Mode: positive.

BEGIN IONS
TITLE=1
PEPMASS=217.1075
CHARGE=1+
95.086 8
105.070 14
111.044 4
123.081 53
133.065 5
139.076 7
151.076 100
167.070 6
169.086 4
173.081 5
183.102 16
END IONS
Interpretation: Best ion formula, uncertain: C10H17O5+. RT 147 s.
Annotated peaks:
95.086 = C7H11+
105.070 = C8H9+
111.044 = C6H7O2+
123.081 = C8H11O+ (loss of C2H6O4)
133.065 = C9H9O+ (loss of CH8O4)
139.076 = C8H11O2+ (loss of C2H6O3)
151.076 = C9H11O2+ (loss of CH6O3)
167.070 = C9H11O3+ (loss of CH6O2)
169.086 = C9H13O3+ (loss of CH4O2)
173.081 = C8H13O4+ (loss of C2H4O)

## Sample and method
Sample origin: Mus musculus
Instrument: Q Exactive
Method: C18 positive mode DDA Q Exactive
Material: serum
Data set: Maternal Infant Mouse Antibiotics
MassIVE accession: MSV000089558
